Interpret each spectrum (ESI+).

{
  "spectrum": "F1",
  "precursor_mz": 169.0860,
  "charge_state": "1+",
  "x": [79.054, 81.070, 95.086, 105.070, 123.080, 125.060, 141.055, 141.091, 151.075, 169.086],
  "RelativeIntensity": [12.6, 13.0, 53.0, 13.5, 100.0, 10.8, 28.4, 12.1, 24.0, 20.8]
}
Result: The ion is C9H13O3+. Confidence 1.00. Eluted at 105 s.
Fragment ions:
169.086 = C9H13O3+ precursor
151.075 = C9H11O2+
141.091 = C8H13O2+
141.055 = C7H9O3+
125.060 = C7H9O2+
123.080 = C8H11O+
105.070 = C8H9+
95.086 = C7H11+
81.070 = C6H9+
79.054 = C6H7+

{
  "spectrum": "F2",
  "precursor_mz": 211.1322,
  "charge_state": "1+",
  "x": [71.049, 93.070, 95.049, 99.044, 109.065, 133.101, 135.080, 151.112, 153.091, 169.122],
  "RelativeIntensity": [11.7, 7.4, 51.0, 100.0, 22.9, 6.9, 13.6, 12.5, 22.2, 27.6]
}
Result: The ion is C12H19O3+. Confidence 1.00. Eluted at 109 s.
Fragment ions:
169.122 = C10H17O2+
153.091 = C9H13O2+
151.112 = C10H15O+
135.080 = C9H11O+
133.101 = C10H13+
109.065 = C7H9O+
99.044 = C5H7O2+
95.049 = C6H7O+
93.070 = C7H9+
71.049 = C4H7O+

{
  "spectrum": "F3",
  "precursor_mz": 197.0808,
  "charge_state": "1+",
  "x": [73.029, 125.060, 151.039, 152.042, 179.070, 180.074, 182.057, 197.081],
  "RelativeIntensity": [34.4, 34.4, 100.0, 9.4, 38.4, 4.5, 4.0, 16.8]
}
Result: The ion is C10H13O4+. Likely class: Organooxygen compounds. Confidence 1.00. Eluted at 103 s.
Fragment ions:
197.081 = C10H13O4+ precursor
179.070 = C10H11O3+
151.039 = C8H7O3+
125.060 = C7H9O2+
73.029 = C3H5O2+

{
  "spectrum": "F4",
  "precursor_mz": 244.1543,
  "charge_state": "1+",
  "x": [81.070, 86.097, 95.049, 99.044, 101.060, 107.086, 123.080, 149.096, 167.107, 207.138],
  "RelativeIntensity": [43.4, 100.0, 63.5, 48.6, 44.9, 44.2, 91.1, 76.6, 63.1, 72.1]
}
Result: The ion is C12H22NO4+. Confidence 0.98. Eluted at 107 s.
Fragment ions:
167.107 = C10H15O2+
149.096 = C10H13O+
123.080 = C8H11O+
107.086 = C8H11+
101.060 = C5H9O2+
99.044 = C5H7O2+
95.049 = C6H7O+
81.070 = C6H9+

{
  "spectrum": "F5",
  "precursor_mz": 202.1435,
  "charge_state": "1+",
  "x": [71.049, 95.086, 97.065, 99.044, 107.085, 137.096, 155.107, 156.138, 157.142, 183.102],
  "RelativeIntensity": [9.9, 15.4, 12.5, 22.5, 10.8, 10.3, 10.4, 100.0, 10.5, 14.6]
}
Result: The ion is C10H20NO3+. Confidence 1.00. Eluted at 101 s.
Fragment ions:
156.138 = C9H18NO+
155.107 = C9H15O2+
137.096 = C9H13O+
107.085 = C8H11+
99.044 = C5H7O2+
97.065 = C6H9O+
95.086 = C7H11+
71.049 = C4H7O+

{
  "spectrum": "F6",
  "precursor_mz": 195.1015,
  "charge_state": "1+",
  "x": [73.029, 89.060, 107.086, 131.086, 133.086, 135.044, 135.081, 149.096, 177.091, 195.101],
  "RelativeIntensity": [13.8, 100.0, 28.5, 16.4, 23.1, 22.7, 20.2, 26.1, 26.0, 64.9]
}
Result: The ion is C11H15O3+. Confidence 1.00. Eluted at 87 s.
Fragment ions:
195.101 = C11H15O3+ precursor
177.091 = C11H13O2+
149.096 = C10H13O+
135.081 = C9H11O+
135.044 = C8H7O2+
131.086 = C10H11+
107.086 = C8H11+
73.029 = C3H5O2+

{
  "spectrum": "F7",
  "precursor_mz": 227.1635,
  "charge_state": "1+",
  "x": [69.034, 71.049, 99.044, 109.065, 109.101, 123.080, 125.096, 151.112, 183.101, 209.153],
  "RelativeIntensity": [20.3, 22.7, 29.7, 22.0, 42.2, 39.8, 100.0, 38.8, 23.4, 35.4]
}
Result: The ion is C13H23O3+. Confidence 1.00. Eluted at 95 s.
Fragment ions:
209.153 = C13H21O2+
183.101 = C10H15O3+
151.112 = C10H15O+
125.096 = C8H13O+
123.080 = C8H11O+
109.101 = C8H13+
109.065 = C7H9O+
99.044 = C5H7O2+
71.049 = C4H7O+
69.034 = C4H5O+

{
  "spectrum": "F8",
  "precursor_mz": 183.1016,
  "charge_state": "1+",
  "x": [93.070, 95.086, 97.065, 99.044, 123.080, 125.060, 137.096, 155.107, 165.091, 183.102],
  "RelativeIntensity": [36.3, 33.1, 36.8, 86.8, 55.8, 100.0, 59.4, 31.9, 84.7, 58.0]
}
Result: The ion is C10H15O3+. Confidence 1.00. Eluted at 92 s.
Fragment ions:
183.102 = C10H15O3+ precursor
165.091 = C10H13O2+
155.107 = C9H15O2+
137.096 = C9H13O+
125.060 = C7H9O2+
123.080 = C8H11O+
99.044 = C5H7O2+
97.065 = C6H9O+
95.086 = C7H11+
93.070 = C7H9+

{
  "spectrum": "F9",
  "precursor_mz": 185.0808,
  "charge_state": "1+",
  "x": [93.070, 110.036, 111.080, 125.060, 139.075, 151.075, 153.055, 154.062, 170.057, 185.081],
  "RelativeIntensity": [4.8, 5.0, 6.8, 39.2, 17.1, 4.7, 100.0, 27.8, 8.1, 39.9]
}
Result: [M+H]+, C9H12O4, COc1cc(O)cc(OC)c1OC, 3,4,5-Trimethoxyphenol [level 2] Regioisomers cannot be ruled out by MS2. (Benzenoids / Phenols). Eluted at 98 s.
Fragment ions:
185.081 = C9H13O4+ precursor
154.062 = C8H10O3+•
153.055 = C8H9O3+
125.060 = C7H9O2+

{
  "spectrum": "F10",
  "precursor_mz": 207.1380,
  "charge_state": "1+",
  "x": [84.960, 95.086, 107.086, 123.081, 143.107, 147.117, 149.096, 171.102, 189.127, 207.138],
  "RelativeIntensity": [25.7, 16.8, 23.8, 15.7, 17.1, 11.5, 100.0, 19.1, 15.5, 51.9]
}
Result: The ion is C13H19O2+. Confidence 1.00. Eluted at 108 s.
Fragment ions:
207.138 = C13H19O2+ precursor
189.127 = C13H17O+
149.096 = C10H13O+
147.117 = C11H15+
143.107 = C8H15O2+
123.081 = C8H11O+
107.086 = C8H11+
95.086 = C7H11+

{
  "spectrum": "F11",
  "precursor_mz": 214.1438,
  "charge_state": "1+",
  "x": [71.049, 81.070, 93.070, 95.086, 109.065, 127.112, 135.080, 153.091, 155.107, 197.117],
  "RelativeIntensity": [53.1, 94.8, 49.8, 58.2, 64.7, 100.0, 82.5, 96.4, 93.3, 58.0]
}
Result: Likely formula C11H16O3 ([M+NH4]+, ion C11H20NO3+). Confidence 0.96. Eluted at 97 s.
Fragment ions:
197.117 = C11H17O3+
155.107 = C9H15O2+
153.091 = C9H13O2+
135.080 = C9H11O+
127.112 = C8H15O+
109.065 = C7H9O+
95.086 = C7H11+
93.070 = C7H9+
81.070 = C6H9+
71.049 = C4H7O+

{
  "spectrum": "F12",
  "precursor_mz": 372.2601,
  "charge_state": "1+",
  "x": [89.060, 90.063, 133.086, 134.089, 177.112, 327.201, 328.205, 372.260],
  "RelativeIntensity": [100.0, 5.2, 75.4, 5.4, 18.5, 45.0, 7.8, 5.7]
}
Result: Likely formula C16H34O8 ([M+NH4]+, ion C16H38NO8+). Likely class: Organooxygen compounds. Confidence 0.94. Eluted at 103 s.
Possible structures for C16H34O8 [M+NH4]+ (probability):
CCOCCOCCOCCOCCOCCOCCOCCO, p=20%
not listed, p=80%
Fragment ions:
372.260 = C16H38NO8+ precursor
327.201 = C14H31O8+
177.112 = C8H17O4+
133.086 = C6H13O3+
89.060 = C4H9O2+

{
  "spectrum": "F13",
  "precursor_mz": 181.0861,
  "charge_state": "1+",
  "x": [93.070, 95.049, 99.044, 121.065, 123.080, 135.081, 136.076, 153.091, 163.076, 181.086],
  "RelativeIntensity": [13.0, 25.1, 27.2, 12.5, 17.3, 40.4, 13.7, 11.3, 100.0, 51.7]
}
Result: The ion is C10H13O3+. Confidence 1.00. Eluted at 106 s.
Fragment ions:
181.086 = C10H13O3+ precursor
163.076 = C10H11O2+
153.091 = C9H13O2+
135.081 = C9H11O+
123.080 = C8H11O+
121.065 = C8H9O+
99.044 = C5H7O2+
95.049 = C6H7O+
93.070 = C7H9+

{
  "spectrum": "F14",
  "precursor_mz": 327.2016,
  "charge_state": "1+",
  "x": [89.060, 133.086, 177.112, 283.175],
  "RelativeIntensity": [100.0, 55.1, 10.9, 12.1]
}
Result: The ion is C14H31O8+. Likely class: Organooxygen compounds. Confidence 1.00. Eluted at 92 s.
Fragment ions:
283.175 = C12H27O7+
177.112 = C8H17O4+
133.086 = C6H13O3+
89.060 = C4H9O2+

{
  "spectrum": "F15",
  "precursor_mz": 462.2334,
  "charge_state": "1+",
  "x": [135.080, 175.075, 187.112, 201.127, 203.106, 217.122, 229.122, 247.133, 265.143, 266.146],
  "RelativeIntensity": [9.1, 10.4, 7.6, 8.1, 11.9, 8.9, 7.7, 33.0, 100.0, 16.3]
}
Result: Likely formula C21H32O10 ([M+NH4]+, ion C21H36NO10+). Likely class: Prenol lipids. Confidence 0.99. Eluted at 94 s.
Possible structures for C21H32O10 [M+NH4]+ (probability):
dihydrophaseic acid 4-O-glucoside, CC(C=CC1(O)C2(C)COC1(C)CC(OC1OC(CO)C(O)C(O)C1O)C2)=CC(=O)O, p=28%
CC1C2(OC3OC(CO)C(O)C(O)C3O)CC34CC(=O)OC3(CC(O)C4C)C1(C)CO2, p=5%
not listed, p=67%
Fragment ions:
265.143 = C15H21O4+
247.133 = C15H19O3+
229.122 = C15H17O2+
217.122 = C14H17O2+
203.106 = C13H15O2+
201.127 = C14H17O+
187.112 = C13H15O+
175.075 = C11H11O2+
135.080 = C9H11O+

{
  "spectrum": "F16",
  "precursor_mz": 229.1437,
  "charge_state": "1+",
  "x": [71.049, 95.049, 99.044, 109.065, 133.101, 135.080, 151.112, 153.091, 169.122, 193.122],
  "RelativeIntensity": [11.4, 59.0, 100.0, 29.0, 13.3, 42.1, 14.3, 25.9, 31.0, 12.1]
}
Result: Likely formula C12H20O4 ([M+H]+, ion C12H21O4+). Confidence 0.96. Eluted at 106 s.
Fragment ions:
193.122 = C12H17O2+
169.122 = C10H17O2+
153.091 = C9H13O2+
151.112 = C10H15O+
135.080 = C9H11O+
133.101 = C10H13+
109.065 = C7H9O+
99.044 = C5H7O2+
95.049 = C6H7O+
71.049 = C4H7O+

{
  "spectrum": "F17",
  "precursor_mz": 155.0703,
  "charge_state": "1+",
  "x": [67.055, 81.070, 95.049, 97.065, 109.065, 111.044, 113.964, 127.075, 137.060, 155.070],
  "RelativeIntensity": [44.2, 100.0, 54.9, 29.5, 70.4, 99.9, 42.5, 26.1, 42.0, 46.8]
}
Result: The ion is C8H11O3+. Confidence 1.00. Eluted at 83 s.
Fragment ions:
155.070 = C8H11O3+ precursor
137.060 = C8H9O2+
127.075 = C7H11O2+
111.044 = C6H7O2+
109.065 = C7H9O+
97.065 = C6H9O+
95.049 = C6H7O+
81.070 = C6H9+
67.055 = C5H7+

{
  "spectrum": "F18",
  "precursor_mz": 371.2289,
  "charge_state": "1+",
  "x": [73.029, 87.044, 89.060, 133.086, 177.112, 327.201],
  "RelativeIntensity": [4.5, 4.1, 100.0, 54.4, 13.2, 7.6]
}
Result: [M+H]+ of C16H34O9: Octaethylene glycol, OCCOCCOCCOCCOCCOCCOCCOCCO. Likely class: Organooxygen compounds. Confidence 0.91. Eluted at 98 s.
Possible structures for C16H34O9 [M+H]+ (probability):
Octaethylene glycol, OCCOCCOCCOCCOCCOCCOCCOCCO, p=91%
not listed, p=9%
Fragment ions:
327.201 = C14H31O8+
177.112 = C8H17O4+ (*CCOCCOCCOCCO)
133.086 = C6H13O3+ (*CCOCCOCCO)
89.060 = C4H9O2+ (*CCOCCO)
87.044 = C4H7O2+
73.029 = C3H5O2+

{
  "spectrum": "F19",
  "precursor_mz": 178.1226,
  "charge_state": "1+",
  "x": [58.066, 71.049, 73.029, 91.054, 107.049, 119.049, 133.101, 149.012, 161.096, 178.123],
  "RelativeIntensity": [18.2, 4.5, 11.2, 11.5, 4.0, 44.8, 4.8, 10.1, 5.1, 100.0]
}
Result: The ion is C11H16NO+. Confidence 1.00. Eluted at 95 s.
Possible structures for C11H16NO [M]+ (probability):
(2-formylphenyl)methyl-trimethylazanium, C[N+](C)(C)Cc1ccccc1C=O, p=16%
trimethyl(phenacyl)azanium, C[N+](C)(C)CC(=O)c1ccccc1, p=9%
(3-formylphenyl)methyl-trimethylazanium, C[N+](C)(C)Cc1cccc(C=O)c1, p=6%
not listed, p=69%
Fragment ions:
178.123 = C11H16NO+ precursor
161.096 = C11H13O+
133.101 = C10H13+
119.049 = C8H7O+
107.049 = C7H7O+
91.054 = C7H7+
71.049 = C4H7O+
58.066 = C3H8N+

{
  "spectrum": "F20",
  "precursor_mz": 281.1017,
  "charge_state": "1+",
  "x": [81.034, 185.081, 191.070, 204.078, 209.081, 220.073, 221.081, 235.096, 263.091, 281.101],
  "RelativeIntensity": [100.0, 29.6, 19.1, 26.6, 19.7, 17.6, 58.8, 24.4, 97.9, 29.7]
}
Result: The ion is C14H17O6+. Confidence 0.99. Eluted at 103 s.
Fragment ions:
281.101 = C14H17O6+ precursor
263.091 = C14H15O5+
235.096 = C13H15O4+
221.081 = C12H13O4+
220.073 = C12H12O4+•
209.081 = C11H13O4+
204.078 = C12H12O3+•
191.070 = C11H11O3+
185.081 = C9H13O4+
81.034 = C5H5O+

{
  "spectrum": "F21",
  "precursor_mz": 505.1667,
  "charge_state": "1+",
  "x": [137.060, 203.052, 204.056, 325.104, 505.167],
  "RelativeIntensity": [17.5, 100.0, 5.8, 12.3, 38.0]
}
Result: [M+Na]+, C23H30O11, COc1cc(C(CO)C(OC2OC(CO)C(O)C(O)C2O)c2ccc(O)c(OC)c2)ccc1O, Hovetrichoside A [level 2] Isomers are not excluded. Compound class: Phenylpropanoids and polyketides / Stilbenes. Eluted at 97 s.
Fragment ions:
505.167 = C23H30NaO11+ precursor
325.104 = C17H18NaO5+
203.052 = C6H12NaO6+
137.060 = C8H9O2+

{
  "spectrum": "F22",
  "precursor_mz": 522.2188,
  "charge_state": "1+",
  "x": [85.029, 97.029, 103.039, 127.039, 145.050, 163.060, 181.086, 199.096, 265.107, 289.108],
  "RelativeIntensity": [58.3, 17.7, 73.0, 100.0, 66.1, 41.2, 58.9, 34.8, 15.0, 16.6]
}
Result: Likely formula C22H32O13 ([M+NH4]+, ion C22H36NO13+). Confidence 0.99. Eluted at 109 s.
Fragment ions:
265.107 = C14H17O5+
199.096 = C10H15O4+
181.086 = C10H13O3+
163.060 = C6H11O5+
145.050 = C6H9O4+
127.039 = C6H7O3+
103.039 = C4H7O3+
97.029 = C5H5O2+
85.029 = C4H5O2+

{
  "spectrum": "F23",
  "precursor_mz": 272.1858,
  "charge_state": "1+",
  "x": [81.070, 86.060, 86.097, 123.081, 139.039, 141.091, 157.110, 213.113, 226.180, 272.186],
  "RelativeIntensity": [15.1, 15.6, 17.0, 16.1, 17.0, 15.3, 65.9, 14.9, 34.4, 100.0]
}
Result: Likely formula C14H25NO4 ([M+H]+, ion C14H26NO4+). Confidence 0.84. Eluted at 86 s.
Fragment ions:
272.186 = C14H26NO4+ precursor
226.180 = C13H24NO2+
213.113 = C11H17O4+
141.091 = C8H13O2+
139.039 = C7H7O3+
123.081 = C8H11O+
86.097 = C5H12N+
86.060 = C4H8NO+
81.070 = C6H9+

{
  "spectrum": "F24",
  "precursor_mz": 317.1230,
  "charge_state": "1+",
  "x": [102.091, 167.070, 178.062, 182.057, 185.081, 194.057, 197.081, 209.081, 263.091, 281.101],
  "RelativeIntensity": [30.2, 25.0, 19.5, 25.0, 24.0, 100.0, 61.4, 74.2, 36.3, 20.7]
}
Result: Likely formula C14H20O8 ([M+H]+, ion C14H21O8+). Confidence 0.96. Eluted at 103 s.
Fragment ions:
281.101 = C14H17O6+
263.091 = C14H15O5+
209.081 = C11H13O4+
197.081 = C10H13O4+
194.057 = C10H10O4+•
185.081 = C9H13O4+
182.057 = C9H10O4+•
178.062 = C10H10O3+•
167.070 = C9H11O3+

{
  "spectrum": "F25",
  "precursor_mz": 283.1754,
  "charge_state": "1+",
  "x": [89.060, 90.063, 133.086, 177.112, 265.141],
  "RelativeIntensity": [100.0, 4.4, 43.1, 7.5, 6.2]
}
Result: [M+H]+ of Hexaethylene glycol (C12H26O7); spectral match. OCCOCCOCCOCCOCCOCCO. Class: Organic oxygen compounds / Organooxygen compounds. Eluted at 93 s.
Fragment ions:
177.112 = C8H17O4+ (*CCOCCOCCOCCO)
133.086 = C6H13O3+ (*CCOCCOCCO)
89.060 = C4H9O2+ (*CCOCCO)

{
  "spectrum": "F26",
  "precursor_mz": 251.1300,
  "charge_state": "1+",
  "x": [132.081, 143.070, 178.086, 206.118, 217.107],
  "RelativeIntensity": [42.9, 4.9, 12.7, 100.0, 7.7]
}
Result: No confident match or formula. Eluted at 101 s.

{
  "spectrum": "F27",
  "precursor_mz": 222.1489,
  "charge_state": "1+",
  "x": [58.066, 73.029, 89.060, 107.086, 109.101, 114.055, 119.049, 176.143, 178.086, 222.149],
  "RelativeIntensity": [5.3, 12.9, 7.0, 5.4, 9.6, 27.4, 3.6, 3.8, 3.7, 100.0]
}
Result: The ion is C13H20NO2+. Confidence 0.99. Eluted at 88 s.
Fragment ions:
222.149 = C13H20NO2+ precursor
178.086 = C10H12NO2+
176.143 = C12H18N+
119.049 = C8H7O+
114.055 = C5H8NO2+
109.101 = C8H13+
107.086 = C8H11+
73.029 = C3H5O2+
58.066 = C3H8N+

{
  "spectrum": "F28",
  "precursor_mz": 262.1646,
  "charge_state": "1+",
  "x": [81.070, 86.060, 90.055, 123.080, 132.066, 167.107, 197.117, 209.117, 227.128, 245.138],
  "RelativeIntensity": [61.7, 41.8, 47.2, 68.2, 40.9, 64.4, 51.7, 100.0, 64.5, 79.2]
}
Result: The ion is C12H24NO5+. Confidence 1.00. Eluted at 106 s.
Fragment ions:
245.138 = C12H21O5+
227.128 = C12H19O4+
209.117 = C12H17O3+
197.117 = C11H17O3+
167.107 = C10H15O2+
123.080 = C8H11O+
81.070 = C6H9+

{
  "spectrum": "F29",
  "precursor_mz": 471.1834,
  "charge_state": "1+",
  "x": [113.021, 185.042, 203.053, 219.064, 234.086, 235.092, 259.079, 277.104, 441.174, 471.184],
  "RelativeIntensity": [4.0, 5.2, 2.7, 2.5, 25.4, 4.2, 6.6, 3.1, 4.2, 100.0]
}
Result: Likely formula C20H32O11 ([M+Na]+, ion C20H32NaO11+). Likely class: Benzene and substituted derivatives. Confidence 1.00. Eluted at 111 s.
Possible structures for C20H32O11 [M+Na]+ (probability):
COc1cc(CCCO)cc(OC)c1OC(CO)COC1OC(CO)C(O)C(O)C1O (in silico), p=19%
COc1cc(OC(CO)COC2OC(CO)C(O)C(O)C2O)c(OC)cc1CCCO, p=13%
not listed, p=68%
Fragment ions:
471.184 = C20H32NaO11+ precursor
441.174 = C19H30NaO10+
277.104 = C13H18NaO5+
259.079 = C9H16NaO7+
234.086 = C11H15NaO4+•
203.053 = C6H12NaO6+
185.042 = C6H10NaO5+
113.021 = C3H6NaO3+

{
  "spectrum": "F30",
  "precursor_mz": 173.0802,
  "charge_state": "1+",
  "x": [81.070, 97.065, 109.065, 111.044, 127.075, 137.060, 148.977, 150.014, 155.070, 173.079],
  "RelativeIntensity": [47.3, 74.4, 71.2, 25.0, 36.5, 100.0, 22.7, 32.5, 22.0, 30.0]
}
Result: The ion is C8H13O4+. Confidence 0.99. Eluted at 80 s.
Fragment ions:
173.079 = C8H13O4+ precursor
155.070 = C8H11O3+
137.060 = C8H9O2+
127.075 = C7H11O2+
111.044 = C6H7O2+
109.065 = C7H9O+
97.065 = C6H9O+
81.070 = C6H9+

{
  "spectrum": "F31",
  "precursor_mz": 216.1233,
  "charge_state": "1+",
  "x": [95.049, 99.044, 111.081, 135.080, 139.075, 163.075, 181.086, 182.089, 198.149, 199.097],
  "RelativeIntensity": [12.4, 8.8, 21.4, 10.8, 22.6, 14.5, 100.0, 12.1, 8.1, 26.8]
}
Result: Likely formula C10H14O4 ([M+NH4]+, ion C10H18NO4+). Confidence 0.97. Eluted at 108 s.
Possible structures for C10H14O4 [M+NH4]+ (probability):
1-(2-methyl-5-oxooxolan-2-yl)pentane-1,4-dione, CC(=O)CCC(=O)C1(C)CCC(=O)O1, p=15%
5-methyl-5-[(5-oxooxolan-2-yl)methyl]oxolan-2-one, CC1(CC2CCC(=O)O2)CCC(=O)O1, p=3%
not listed, p=82%
Fragment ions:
199.097 = C10H15O4+
181.086 = C10H13O3+
163.075 = C10H11O2+
139.075 = C8H11O2+
135.080 = C9H11O+
111.081 = C7H11O+
99.044 = C5H7O2+
95.049 = C6H7O+

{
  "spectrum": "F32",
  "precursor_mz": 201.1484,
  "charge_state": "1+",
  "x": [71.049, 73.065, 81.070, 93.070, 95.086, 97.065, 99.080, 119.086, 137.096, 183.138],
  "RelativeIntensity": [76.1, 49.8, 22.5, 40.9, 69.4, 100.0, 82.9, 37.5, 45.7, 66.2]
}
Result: The ion is C11H21O3+. Confidence 1.00. Eluted at 109 s.
Fragment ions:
183.138 = C11H19O2+
137.096 = C9H13O+
119.086 = C9H11+
99.080 = C6H11O+
97.065 = C6H9O+
95.086 = C7H11+
93.070 = C7H9+
81.070 = C6H9+
73.065 = C4H9O+
71.049 = C4H7O+

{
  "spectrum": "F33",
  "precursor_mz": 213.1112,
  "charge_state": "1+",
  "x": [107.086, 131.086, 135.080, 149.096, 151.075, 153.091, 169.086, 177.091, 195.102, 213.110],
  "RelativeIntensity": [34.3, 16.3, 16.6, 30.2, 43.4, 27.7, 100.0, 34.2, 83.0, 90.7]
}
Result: No confident match or formula. Eluted at 87 s.

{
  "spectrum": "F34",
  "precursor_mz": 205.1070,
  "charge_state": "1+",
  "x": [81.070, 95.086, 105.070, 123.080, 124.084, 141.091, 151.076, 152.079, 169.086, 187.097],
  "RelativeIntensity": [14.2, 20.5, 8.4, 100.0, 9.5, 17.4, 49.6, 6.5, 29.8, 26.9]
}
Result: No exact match. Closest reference: Hydroxysebacic acid, O=C(O)CCCCCCC(O)CC(=O)O ([M+H]+ 219.1227), shifted by -14.0157 (-CH2). Likely C9H16O5, observed as [M+H]+. The link is tentative. Eluted at 92 s.
Fragment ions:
187.097 = C9H15O4+
169.086 = C9H13O3+
151.076 = C9H11O2+
141.091 = C8H13O2+
123.080 = C8H11O+
105.070 = C8H9+
95.086 = C7H11+
81.070 = C6H9+

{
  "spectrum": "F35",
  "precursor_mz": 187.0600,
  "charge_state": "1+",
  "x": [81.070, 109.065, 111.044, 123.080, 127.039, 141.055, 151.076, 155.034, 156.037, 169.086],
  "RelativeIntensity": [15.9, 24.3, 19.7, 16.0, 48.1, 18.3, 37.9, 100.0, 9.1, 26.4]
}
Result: Likely formula C8H10O5 ([M+H]+, ion C8H11O5+). Confidence 0.94. Eluted at 96 s.
Possible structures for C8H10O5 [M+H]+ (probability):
methyl 2-(3-methoxy-5-oxo-2H-furan-2-yl)acetate, COC(=O)CC1OC(=O)C=C1OC, p=14%
methyl 4-methoxy-2-methyl-5-oxo-2H-furan-3-carboxylate, COC(=O)C1=C(OC)C(=O)OC1C, p=3%
not listed, p=83%
Fragment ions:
155.034 = C7H7O4+
141.055 = C7H9O3+
127.039 = C6H7O3+
111.044 = C6H7O2+
109.065 = C7H9O+
81.070 = C6H9+

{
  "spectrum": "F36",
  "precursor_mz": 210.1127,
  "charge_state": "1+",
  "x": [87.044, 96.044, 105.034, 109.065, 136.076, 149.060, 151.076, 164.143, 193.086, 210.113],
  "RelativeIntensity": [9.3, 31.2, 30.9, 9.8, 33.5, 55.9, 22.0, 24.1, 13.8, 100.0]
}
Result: Likely formula C11H15NO3 ([M+H]+, ion C11H16NO3+). Confidence 1.00. Eluted at 90 s.
Possible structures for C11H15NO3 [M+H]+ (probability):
Tyrosine ethyl ester, CCOC(=O)C(N)Cc1ccc(O)cc1, p=16%
2-amino-3-(4-ethoxyphenyl)propanoic acid, CCOc1ccc(CC(N)C(=O)O)cc1, p=3%
not listed, p=81%
Fragment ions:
210.113 = C11H16NO3+ precursor
193.086 = C11H13O3+
151.076 = C9H11O2+
149.060 = C9H9O2+
136.076 = C8H10NO+
109.065 = C7H9O+
105.034 = C7H5O+
96.044 = C5H6NO+
87.044 = C4H7O2+

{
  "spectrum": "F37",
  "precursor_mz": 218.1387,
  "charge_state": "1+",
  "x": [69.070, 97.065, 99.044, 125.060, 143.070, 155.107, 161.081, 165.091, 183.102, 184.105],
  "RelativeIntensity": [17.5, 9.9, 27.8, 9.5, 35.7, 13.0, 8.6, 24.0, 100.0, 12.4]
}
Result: Likely formula C10H16O4 ([M+NH4]+, ion C10H20NO4+). Confidence 0.95. Eluted at 102 s.
Possible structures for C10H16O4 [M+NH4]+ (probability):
6,9-dioxo-decanoic acid, CC(=O)CCC(=O)CCCCC(=O)O, p=17%
not listed, p=83%
Fragment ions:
183.102 = C10H15O3+
165.091 = C10H13O2+
161.081 = C7H13O4+
155.107 = C9H15O2+
143.070 = C7H11O3+
125.060 = C7H9O2+
99.044 = C5H7O2+
97.065 = C6H9O+
69.070 = C5H9+

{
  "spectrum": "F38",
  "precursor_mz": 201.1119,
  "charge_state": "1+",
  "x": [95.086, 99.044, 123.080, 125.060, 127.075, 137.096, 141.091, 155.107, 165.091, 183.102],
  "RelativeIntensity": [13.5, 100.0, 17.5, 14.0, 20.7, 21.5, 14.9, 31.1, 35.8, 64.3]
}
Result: The ion is C10H17O4+. Confidence 1.00. Eluted at 93 s.
Fragment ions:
183.102 = C10H15O3+
165.091 = C10H13O2+
155.107 = C9H15O2+
141.091 = C8H13O2+
137.096 = C9H13O+
127.075 = C7H11O2+
125.060 = C7H9O2+
123.080 = C8H11O+
99.044 = C5H7O2+
95.086 = C7H11+

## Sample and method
Organism: Homo sapiens
MS platform: Q Exactive
Study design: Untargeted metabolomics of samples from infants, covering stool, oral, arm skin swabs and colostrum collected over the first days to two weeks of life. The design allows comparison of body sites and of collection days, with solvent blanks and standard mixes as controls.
Time: day 2
Extract: ethanol-water (9:1)
Method: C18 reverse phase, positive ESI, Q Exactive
